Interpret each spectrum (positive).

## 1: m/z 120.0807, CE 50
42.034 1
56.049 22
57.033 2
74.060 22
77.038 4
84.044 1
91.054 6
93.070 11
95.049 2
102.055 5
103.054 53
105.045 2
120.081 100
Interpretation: The ion is C8H10N+. May be an in-source fragment. (p = 1.00). Eluted at 675 s.
Annotated peaks: 56.049 C3H6N+ (C5H4 lost); 77.038 C6H5+ (C2H5N lost); 91.054 C7H7+ (CH3N lost); 93.070 C7H9+ (HCN lost); 103.054 C8H7+ (NH3 lost); 120.081 C8H10N+ precursor

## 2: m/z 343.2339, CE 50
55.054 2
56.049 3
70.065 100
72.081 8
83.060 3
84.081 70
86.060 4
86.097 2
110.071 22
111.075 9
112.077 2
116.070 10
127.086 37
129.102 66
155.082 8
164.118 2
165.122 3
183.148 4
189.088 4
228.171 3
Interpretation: Ion C16H31N4O4+, likely [M+H]+ of C16H30N4O4; structure open. Class: Carboxylic acids and derivatives. (p = 0.96). Eluted at 675 s.
Annotated peaks: 70.065 C4H8N+; 72.081 C4H10N+; 84.081 C5H10N+; 86.060 C4H8NO+; 110.071 C5H8N3+; 116.070 C5H10NO2+; 127.086 C6H11N2O+; 129.102 C6H13N2O+; 155.082 C7H11N2O2+
Candidates for C16H30N4O4 [M+H]+, with the chance of each: 0.38 Lys-Val-Pro, CC(C)C(NC(=O)C(N)CCCCN)C(=O)N1CCCC1C(=O)O; 0.03 Val-Lys-Pro, CC(C)C(N)C(=O)NC(CCCCN)C(=O)N1CCCC1C(=O)O; 0.59 other

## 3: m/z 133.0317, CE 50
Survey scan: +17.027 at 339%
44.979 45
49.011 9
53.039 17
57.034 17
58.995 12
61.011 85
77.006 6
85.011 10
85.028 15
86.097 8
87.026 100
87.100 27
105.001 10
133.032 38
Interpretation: The ion is C5H9O2S+. (p = 1.00). Eluted at 676 s.
Annotated peaks: 44.979 CHS+ (C4H8O2 lost); 49.011 CH5S+ (C4H4O2 lost); 53.039 C4H5+ (CH4O2S lost); 57.034 C3H5O+ (C2H4OS lost); 58.995 C2H3S+ (C3H6O2 lost); 61.011 C2H5S+ (C3H4O2 lost); 77.006 C2H5OS+ (C3H4O lost); 85.011 C4H5S+ (CH4O2 lost); 85.028 C4H5O2+ (CH4S lost); 87.026 C4H7S+ (CH2O2 lost); 105.001 C3H5O2S+ (C2H4 lost); 133.032 C5H9O2S+ precursor

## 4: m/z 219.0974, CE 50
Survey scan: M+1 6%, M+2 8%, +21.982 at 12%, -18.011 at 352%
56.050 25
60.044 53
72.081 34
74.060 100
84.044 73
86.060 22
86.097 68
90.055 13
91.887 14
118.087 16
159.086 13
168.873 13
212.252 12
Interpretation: Ion C8H15N2O5+, likely [M+H]+ of C8H14N2O5; structure open. Class: Carboxylic acids and derivatives. (p = 0.98). Eluted at 676 s.
Annotated peaks: 56.050 C3H6N+; 60.044 C2H6NO+; 72.081 C4H10N+; 74.060 C3H8NO+; 84.044 C4H6NO+; 86.060 C4H8NO+; 86.097 C5H12N+; 90.055 C3H8NO2+; 118.087 C5H12NO2+

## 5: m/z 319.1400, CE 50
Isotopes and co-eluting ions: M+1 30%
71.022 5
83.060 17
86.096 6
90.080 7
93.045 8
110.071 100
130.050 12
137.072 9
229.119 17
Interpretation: Ion C15H19N4O4+, likely [M+H]+ of C15H18N4O4; structure open. Class: Carboxylic acids and derivatives. (p = 0.95). Eluted at 676 s.
Annotated peaks: 83.060 C4H7N2+; 86.096 C5H12N+; 93.045 C5H5N2+; 110.071 C5H8N3+; 130.050 C5H8NO3+; 137.072 C7H9N2O+
Candidates for C15H18N4O4 [M+H]+, with the chance of each: 0.46 histidyltyrosine, NC(Cc1cnc[nH]1)C(=O)NC(Cc1ccc(O)cc1)C(=O)O; 0.06 YH dipeptide, NC(Cc1ccc(O)cc1)C(=O)NC(Cc1cnc[nH]1)C(=O)O; 0.48 other

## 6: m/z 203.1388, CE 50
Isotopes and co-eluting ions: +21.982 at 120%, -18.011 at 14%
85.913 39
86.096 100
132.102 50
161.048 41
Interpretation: Ion C9H19N2O3+, likely [M+H]+ of C9H18N2O3; structure open. Class: Carboxylic acids and derivatives. (p = 0.90). Eluted at 676 s.
Annotated peaks: 86.096 C5H12N+; 132.102 C6H14NO2+ (C3H5NO lost)
Candidates for C9H18N2O3 [M+H]+, with the chance of each: 0.30 Ala-Ile, CCC(C)C(NC(=O)C(C)N)C(=O)O; 0.04 Ala-Leu, CC(C)CC(NC(=O)C(C)N)C(=O)O; 0.66 other

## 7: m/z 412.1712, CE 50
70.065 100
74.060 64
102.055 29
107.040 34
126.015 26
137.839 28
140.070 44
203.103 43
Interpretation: Ion C18H26N3O8+, likely [M+H]+ of C18H25N3O8; structure open. (p = 0.93). Eluted at 676 s.
Annotated peaks: 70.065 C4H8N+; 74.060 C3H8NO+; 102.055 C4H8NO2+; 140.070 C7H10NO2+; 203.103 C8H15N2O4+
Candidates for C18H25N3O8 [M+H]+, with the chance of each: 0.08 Thr-Glu-Tyr, CC(O)C(N)C(=O)NC(CCC(=O)O)C(=O)NC(Cc1ccc(O)cc1)C(=O)O; 0.05 Glu-Thr-Tyr, CC(O)C(NC(=O)C(N)CCC(=O)O)C(=O)NC(Cc1ccc(O)cc1)C(=O)O; 0.87 other

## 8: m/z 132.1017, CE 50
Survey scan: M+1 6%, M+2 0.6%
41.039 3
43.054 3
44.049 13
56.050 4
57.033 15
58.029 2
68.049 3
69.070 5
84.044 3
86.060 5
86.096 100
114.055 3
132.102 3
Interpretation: C6H13NO2, [M+H]+: Leucine or an isomer (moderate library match). CC(C)CC(N)C(=O)O The isomer Norleucine (CCCCC(N)C(=O)O) fits about as well. Compound class: Carboxylic acids and derivatives. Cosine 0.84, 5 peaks. May be an in-source fragment of scan 6. Eluted at 676 s.
Annotated peaks: 41.039 C3H5+ (C3H9NO2 lost); 43.054 C3H7+ (C3H7NO2 lost); 44.049 C2H6N+ (C4H8O2 lost); 69.070 C5H9+ (CH5NO2 lost); 86.096 C5H12N+ (CH2O2 lost); 132.102 C6H14NO2+ precursor

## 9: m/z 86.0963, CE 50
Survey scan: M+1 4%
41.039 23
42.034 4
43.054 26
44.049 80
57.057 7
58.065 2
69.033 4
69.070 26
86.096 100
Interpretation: The ion is C5H12N+. May be an in-source fragment. (p = 1.00). Eluted at 676 s.
Annotated peaks: 41.039 C3H5+ (C2H7N lost); 42.034 C2H4N+ (C3H8 lost); 43.054 C3H7+ (C2H5N lost); 44.049 C2H6N+ (C3H6 lost); 69.070 C5H9+ (NH3 lost); 86.096 C5H12N+ precursor

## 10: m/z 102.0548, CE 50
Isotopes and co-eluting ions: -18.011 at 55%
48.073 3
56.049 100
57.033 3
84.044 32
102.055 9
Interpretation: The ion is C4H8NO2+. Class: Carboxylic acids and derivatives. May be an in-source fragment. (p = 1.00). Eluted at 676 s.
Annotated peaks: 56.049 C3H6N+ (CH2O2 lost); 84.044 C4H6NO+ (H2O lost); 102.055 C4H8NO2+ precursor

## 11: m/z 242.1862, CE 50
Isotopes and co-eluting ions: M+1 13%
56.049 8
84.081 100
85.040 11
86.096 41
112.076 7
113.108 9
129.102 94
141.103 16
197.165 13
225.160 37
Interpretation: Ion C12H24N3O2+, likely [M+H]+ of C12H23N3O2; structure open. (p = 0.77). Eluted at 676 s.
Annotated peaks: 56.049 C3H6N+; 84.081 C5H10N+; 85.040 C3H5N2O+; 86.096 C5H12N+; 112.076 C6H10NO+; 113.108 C6H13N2+; 129.102 C6H13N2O+; 141.103 C7H13N2O+; 197.165 C11H21N2O+ (CH3NO lost); 225.160 C12H21N2O2+ (NH3 lost)
Candidates for C12H23N3O2 [M+H]+, with the chance of each: 0.24 3-(4-aminobutyl)-6-(2-methylpropyl)piperazine-2,5-dione, CC(C)CC1NC(=O)C(CCCCN)NC1=O; 0.04 3-(4-aminobutyl)-6-[(2S)-butan-2-yl]piperazine-2,5-dione, CCC(C)C1NC(=O)C(CCCCN)NC1=O (in silico); 0.72 other

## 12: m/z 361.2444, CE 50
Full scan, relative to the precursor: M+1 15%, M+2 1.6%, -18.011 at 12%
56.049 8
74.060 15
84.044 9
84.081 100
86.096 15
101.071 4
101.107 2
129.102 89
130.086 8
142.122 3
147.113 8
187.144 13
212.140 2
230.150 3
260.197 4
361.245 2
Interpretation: Ion C16H33N4O5+, likely [M+H]+ of C16H32N4O5; structure open. Class: Polypeptides. (p = 1.00). Eluted at 677 s.
Annotated peaks: 56.049 C3H6N+; 74.060 C3H8NO+; 84.044 C4H6NO+; 84.081 C5H10N+; 86.096 C5H12N+; 129.102 C6H13N2O+; 130.086 C6H12NO2+; 147.113 C6H15N2O2+; 187.144 C9H19N2O2+; 361.245 C16H33N4O5+ precursor
Candidates for C16H32N4O5 [M+H]+, with the chance of each: 0.27 Thr-Lys-Leu, CC(C)CC(NC(=O)C(CCCCN)NC(=O)C(N)C(C)O)C(=O)O; 0.05 Thr-Lys-Ile, CCC(C)C(NC(=O)C(CCCCN)NC(=O)C(N)C(C)O)C(=O)O; 0.68 other

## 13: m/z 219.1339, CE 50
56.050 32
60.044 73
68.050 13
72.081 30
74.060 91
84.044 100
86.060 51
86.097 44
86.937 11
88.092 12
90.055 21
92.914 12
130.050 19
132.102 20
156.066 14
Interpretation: Ion C9H19N2O4+, likely [M+H]+ of C9H18N2O4; structure open. Class: Carboxylic acids and derivatives. (p = 0.96). Eluted at 678 s.
Annotated peaks: 56.050 C3H6N+; 60.044 C2H6NO+; 68.050 C4H6N+; 72.081 C4H10N+; 74.060 C3H8NO+; 84.044 C4H6NO+; 86.060 C4H8NO+; 86.097 C5H12N+; 90.055 C3H8NO2+; 130.050 C5H8NO3+ (C4H11NO lost); 132.102 C6H14NO2+ (C3H5NO2 lost); 156.066 C7H10NO3+ (C2H9NO lost)

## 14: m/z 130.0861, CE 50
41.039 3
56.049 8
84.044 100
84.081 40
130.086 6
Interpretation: Ion C6H12NO2+, likely [M+H]+ of C6H11NO2; structure open. Class: Carboxylic acids and derivatives. (p = 0.97). Eluted at 678 s.
Annotated peaks: 56.049 C3H6N+ (C3H6O2 lost); 84.044 C4H6NO+ (C2H6O lost); 84.081 C5H10N+ (CH2O2 lost); 130.086 C6H12NO2+ precursor
Candidates for C6H11NO2 [M+H]+, with the chance of each: 0.34 Pipecolic acid, O=C(O)C1CCCCN1; 0.66 other

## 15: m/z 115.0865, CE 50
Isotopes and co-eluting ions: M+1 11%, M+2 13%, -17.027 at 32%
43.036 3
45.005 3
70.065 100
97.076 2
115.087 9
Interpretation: The ion is C5H11N2O+. Class: Carboxylic acids and derivatives. May be an in-source fragment. (p = 1.00). Eluted at 678 s.
Annotated peaks: 70.065 C4H8N+ (CH3NO lost); 115.087 C5H11N2O+ precursor

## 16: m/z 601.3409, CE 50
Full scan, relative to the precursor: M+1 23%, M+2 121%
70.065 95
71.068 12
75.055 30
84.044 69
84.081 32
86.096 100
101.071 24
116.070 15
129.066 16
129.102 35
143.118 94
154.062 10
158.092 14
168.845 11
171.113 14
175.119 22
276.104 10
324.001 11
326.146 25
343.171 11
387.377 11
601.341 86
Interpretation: Ion C24H45N10O8+, likely [M+H]+ of C24H44N10O8; structure open. Class: Polypeptides. (p = 0.96). Eluted at 678 s.
Annotated peaks: 70.065 C4H8N+; 75.055 C2H7N2O+; 84.044 C4H6NO+; 84.081 C5H10N+; 86.096 C5H12N+; 101.071 C4H9N2O+; 116.070 C5H10NO2+; 129.066 C5H9N2O2+; 129.102 C6H13N2O+; 143.118 C7H15N2O+; 158.092 C6H12N3O2+; 171.113 C8H15N2O2+; 175.119 C6H15N4O2+; 326.146 C13H20N5O5+; 343.171 C11H21N9O4+•; 601.341 C24H45N10O8+ precursor

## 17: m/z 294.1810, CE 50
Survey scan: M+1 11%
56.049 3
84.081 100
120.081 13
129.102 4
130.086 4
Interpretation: Ion C15H24N3O3+, likely [M+H]+ of C15H23N3O3; structure open. Class: Carboxylic acids and derivatives. (p = 0.99). Eluted at 678 s.
Annotated peaks: 84.081 C5H10N+; 120.081 C8H10N+; 129.102 C6H13N2O+
Candidates for C15H23N3O3 [M+H]+, with the chance of each: 0.53 Lysylphenylalanine, NCCCCC(N)C(=O)NC(Cc1ccccc1)C(=O)O; 0.06 phenylalanyllysine, NCCCCC(NC(=O)C(N)Cc1ccccc1)C(=O)O; 0.41 other

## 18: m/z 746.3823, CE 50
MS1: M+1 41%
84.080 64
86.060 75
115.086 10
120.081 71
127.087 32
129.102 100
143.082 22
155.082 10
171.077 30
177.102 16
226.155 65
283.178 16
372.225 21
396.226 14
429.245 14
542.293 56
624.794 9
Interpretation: Ion C34H52N9O10+, likely [M+H]+ of C34H51N9O10; structure open. Class: Carboxylic acids and derivatives. (p = 0.91). Eluted at 678 s.
Annotated peaks: 84.080 C5H10N+; 86.060 C4H8NO+; 115.086 C5H11N2O+; 120.081 C8H10N+; 127.087 C6H11N2O+; 129.102 C6H13N2O+; 143.082 C6H11N2O2+; 155.082 C7H11N2O2+; 171.077 C7H11N2O3+; 177.102 C10H13N2O+; 226.155 C11H20N3O2+; 283.178 C15H25NO4+•; 372.225 C17H26N9O+; 396.226 C19H26N9O+; 542.293 C23H40N7O8+
Candidates for C34H51N9O10 [M+H]+, with the chance of each: 0.15 CC(NC(=O)CNC(=O)C(CCCCN)NC(=O)C1CCCN1C(=O)CNC(=O)C1CC(O)CN1C(=O)C(Cc1ccccc1)NC(=O)CN)C(=O)O (in silico); 0.85 other

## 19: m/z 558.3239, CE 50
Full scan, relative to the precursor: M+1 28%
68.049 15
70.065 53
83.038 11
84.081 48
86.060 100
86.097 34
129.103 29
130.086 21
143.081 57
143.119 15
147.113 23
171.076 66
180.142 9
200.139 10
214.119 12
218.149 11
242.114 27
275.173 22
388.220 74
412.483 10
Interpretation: Ion C24H44N7O8+, likely [M+H]+ of C24H43N7O8; structure open. Class: Carboxylic acids and derivatives. (p = 0.98). Eluted at 678 s.
Annotated peaks: 68.049 C4H6N+; 70.065 C4H8N+; 84.081 C5H10N+; 86.060 C4H8NO+; 86.097 C5H12N+; 129.103 C6H13N2O+; 130.086 C6H12NO2+; 143.081 C6H11N2O2+; 143.119 C7H15N2O+; 147.113 C6H15N2O2+; 171.076 C7H11N2O3+; 200.139 C9H18N3O2+; 214.119 C9H16N3O3+; 218.149 C9H20N3O3+; 242.114 C10H16N3O4+; 388.220 C16H30N5O6+

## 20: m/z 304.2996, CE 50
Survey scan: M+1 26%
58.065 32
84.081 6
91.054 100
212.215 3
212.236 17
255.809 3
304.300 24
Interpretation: The ion is C21H38N+. Class: Benzene and substituted derivatives. (p = 1.00). Eluted at 679 s.
Annotated peaks: 58.065 C3H8N+; 84.081 C5H10N+; 91.054 C7H7+; 304.300 C21H38N+ precursor

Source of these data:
Organism or sample type: Escherichia coli
Instrument: Thermo Orbitrap Exploris 240
Sample: strain: clinical isolate; time: 4 h; material: culture supernatant; dose: 4x MIC
Dataset: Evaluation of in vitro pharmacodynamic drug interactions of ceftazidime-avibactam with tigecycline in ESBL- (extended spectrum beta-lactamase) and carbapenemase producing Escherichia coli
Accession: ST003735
